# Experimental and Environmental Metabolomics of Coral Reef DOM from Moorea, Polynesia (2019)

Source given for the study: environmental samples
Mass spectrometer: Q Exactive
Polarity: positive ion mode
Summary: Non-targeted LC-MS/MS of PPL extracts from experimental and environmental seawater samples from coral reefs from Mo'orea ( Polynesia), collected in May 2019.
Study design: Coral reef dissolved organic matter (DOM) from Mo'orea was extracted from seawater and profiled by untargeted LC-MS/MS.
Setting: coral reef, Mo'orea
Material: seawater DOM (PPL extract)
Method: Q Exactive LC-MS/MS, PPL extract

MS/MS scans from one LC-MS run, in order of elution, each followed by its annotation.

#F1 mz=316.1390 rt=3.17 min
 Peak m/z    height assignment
  299.113        66 C14H19O7+
  298.129        24 C14H20NO6+
  281.138        33
  281.102       100 C14H17O6+
  263.128        35
  263.092        55 C14H15O5+
  253.106        36 C13H17O5+
  235.097        60 C13H15O4+
  217.122        21
  217.087        36 C13H13O3+
  207.102        23 C12H15O3+
  191.107        22 C12H15O2+
  189.091        27 C12H13O2+
  175.075        21 C11H11O2+
-> Composition C14H22NO7+; not identified further.

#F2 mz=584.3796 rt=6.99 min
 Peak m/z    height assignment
  584.383        22 C31H54NO9+ (precursor)
  566.369       100 C31H52NO8+
  548.359        34 C31H50NO7+
  530.348        27 C31H48NO6+
  512.336        12 C31H46NO5+
  135.081        11 C9H11O+
  133.101        12 C10H13+
  123.080        11 C8H11O+
  119.086        12  C9H11+
  109.065        14  C7H9O+
  107.086        16  C8H11+
   95.049        13  C6H7O+
   88.039        15 C3H6NO2+
   81.070        11   C6H9+
-> C31H54NO9+; most likely C31H53NO9 as [M+H]+. No structure assigned.

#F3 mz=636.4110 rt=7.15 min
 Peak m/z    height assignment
  636.412       100 C35H58NO9+ (precursor)
  618.401        52 C35H56NO8+
  600.390        16 C35H54NO7+
  582.376         4
  308.259         5 C19H34NO2+
  157.101         3 C12H13+
  133.101         4 C10H13+
  131.086         5 C10H11+
  128.108         3 C7H14NO+
  119.086         3  C9H11+
  112.112         9 C7H14N+
  109.065         4  C7H9O+
   95.050         5  C6H7O+
   81.070         4   C6H9+
-> C35H58NO9+; most likely C35H57NO9 as [M+H]+. No structure assigned.

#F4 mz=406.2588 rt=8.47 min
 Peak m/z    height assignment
  389.197        33
  388.250       100 C23H34NO4+
  371.185        30
  370.238        41 C23H32NO3+
  353.174        11
  343.191        16 C21H27O4+
  325.181        12 C21H25O3+
  191.180        36 C14H23+
  164.034        12 C8H6NO3+
  109.101         9  C8H13+
  107.086         9  C8H11+
   95.086        15  C7H11+
   93.070         9   C7H9+
   81.070        11   C6H9+
-> Ion formula probably C23H36NO5+.

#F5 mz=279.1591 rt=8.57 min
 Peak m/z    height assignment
  279.160       100 C16H23O4+ (precursor)
  261.185        29
  261.149        72 C16H21O3+
  243.138        33 C16H19O2+
  233.154        49 C15H21O2+
  219.138        36 C14H19O2+
  201.128        32 C14H17O+
  173.133        33
  159.117        42 C12H15+
  145.101        29 C11H13+
  133.101        37 C10H13+
  121.101        30  C9H13+
  107.086        39  C8H11+
   95.086        29  C7H11+
-> Level 3: related to the [M+H]+ ion of Damsin, C=C1C(=O)OC2C1CCC(C)C1CCC(=O)C12C, with +CH2O (+30.0106 Da). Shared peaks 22, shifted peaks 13. So [M+H]+ of C16H22O4. The link is tentative.

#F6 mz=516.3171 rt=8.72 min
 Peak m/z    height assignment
  467.265        11 C25H39O8+
  463.272        15
  449.254        47 C25H37O7+
  431.243       100 C25H35O6+
  413.233        97 C25H33O5+
  395.222        33
  389.234        15 C23H33O5+
  385.238        36 C24H33O4+
  371.222        12 C23H31O4+
  367.227        18 C24H31O3+
  135.080        13 C9H11O+
  119.085        11  C9H11+
  107.085        14  C8H11+
   95.086        11  C7H11+
-> C26H46NO9+; most likely C26H42O9 as [M+NH4]+. No structure assigned.

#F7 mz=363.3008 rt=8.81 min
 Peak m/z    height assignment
  363.301       100 C22H39N2O2+ (precursor)
  345.290        56 C22H37N2O+
  345.206         5
  345.169         7
  317.295         6 C21H37N2+
  159.117         5 C12H15+
  145.101         5 C11H13+
  133.101         5 C10H13+
  119.085         6  C9H11+
  109.101         5  C8H13+
  107.086         7  C8H11+
  105.070         5   C8H9+
   95.086         5  C7H11+
   93.070         6   C7H9+
-> Ion formula probably C22H39N2O2+. Another ion of the same compound would help confirm this.

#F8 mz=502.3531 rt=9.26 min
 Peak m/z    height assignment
  502.354       100 C30H48NO5+ (precursor)
  484.343        42 C30H46NO4+
  454.332        23 C29H44NO3+
  234.185        21 C15H24NO+
  233.154        45 C15H21O2+
  215.143        22 C15H19O+
  161.096        13 C11H13O+
  149.096        75 C10H13O+
  145.102        11 C11H13+
  133.101        11 C10H13+
  124.112        71 C8H14N+
  119.085        11  C9H11+
  107.086        13  C8H11+
   95.086        12  C7H11+
-> Composition C30H48NO5+; not identified further.

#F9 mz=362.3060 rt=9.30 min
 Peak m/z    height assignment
  344.295         9 C23H38NO+
  318.301        13
  178.159        98 C12H20N+
  164.144        15 C11H18N+
  132.102        11 C6H14NO2+
  124.112         5 C8H14N+
  120.102       100 C5H14NO2+
  102.091        42 C5H12NO+
   96.081         5 C6H10N+
   95.086         7  C7H11+
   88.076        18 C4H10NO+
   85.101         4
   81.070         5   C6H9+
   75.044         9 C3H7O2+
-> Precursor ion composition C23H40NO2+; no structure assigned.

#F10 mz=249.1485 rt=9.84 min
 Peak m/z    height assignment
  249.149        77 C15H21O3+ (precursor)
  231.138       100 C15H19O2+
  213.128         8 C15H17O+
  193.086         7 C11H13O3+
  189.127         8
  179.070        38 C10H11O3+
  175.112        10 C12H15O+
  175.075         9 C11H11O2+
  149.060        12 C9H9O2+
  135.080        14 C9H11O+
  121.101        18  C9H13+
  113.023         8
   95.086         7  C7H11+
   85.065        48  C5H9O+
-> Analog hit: 9a-hydroxy-3,4a,5-trimethyl-5,6,7,8,8a,9-hexahydro-4H-benzo[f][1]benzofuran-2-one | CC1=C2CC3(C)C(C)CCCC3CC2(O)OC1=O | [M+H-H2O]+ | delta +15.9949 | +O. (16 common, 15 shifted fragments) Ion formula C15H21O3+. The link is tentative.

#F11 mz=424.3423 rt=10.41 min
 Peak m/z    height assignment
  407.316        17 C25H43O4+
  406.350        38
  389.305       100 C25H41O3+
  371.296        22 C25H39O2+
  333.243        44
  319.227        18
  315.232        21
  239.149        30
  199.169        50 C12H23O2+
  135.080        18 C9H11O+
  133.086        44
   95.086        25  C7H11+
   89.060        72
   81.070        17   C6H9+
-> C25H46NO4+; most likely C25H42O4 as [M+NH4]+. No structure assigned.

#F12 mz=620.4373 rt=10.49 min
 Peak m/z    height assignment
  603.411        15 C32H59O10+
  277.217        42 C18H29O2+
  233.190        29 C16H25O+
  177.113        18 C8H17O4+
  165.091        16 C10H13O2+
  149.096        16 C10H13O+
  147.080        19 C10H11O+
  135.081        11 C9H11O+
  133.086        68 C6H13O3+
  121.065        23  C8H9O+
  107.086        12  C8H11+
   93.070        14   C7H9+
   89.060       100 C4H9O2+
   87.044        19 C4H7O2+
-> Composition C32H62NO10+; not identified further.

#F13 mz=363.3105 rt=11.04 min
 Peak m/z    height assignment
  363.315         4 C20H43O5+ (precursor)
  229.216         5
  195.123         9 C8H19O5+
  133.086        14
  131.107         8
  107.070         4 C4H11O3+
  103.075         5
   89.060       100
   87.081         3
   87.044         5 C4H7O2+
   85.101        38  C6H13+
   83.086         5  C6H11+
-> Level 3: related to the [M+H]+ ion of Laureth-5, CCCCCCCCCCCCOCCOCCOCCOCCOCCO, with -C2H4O (-44.0262 Da). 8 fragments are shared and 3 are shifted. Ion C20H43O5+, neutral C20H42O5. Treat the relationship as a lead only.

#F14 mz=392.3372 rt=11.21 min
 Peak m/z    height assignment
  392.337         8 C21H46NO5+ (precursor)
  347.241        15
  257.248         4
  189.112        15 C9H17O4+
  171.102         4
  149.024         7
  145.086         4
  131.070         4 C6H11O3+
  101.060       100 C5H9O2+
   89.060        15
   87.044        17 C4H7O2+
   85.101         7  C6H13+
-> C21H46NO5+; most likely C21H42O5 as [M+NH4]+. No structure assigned.
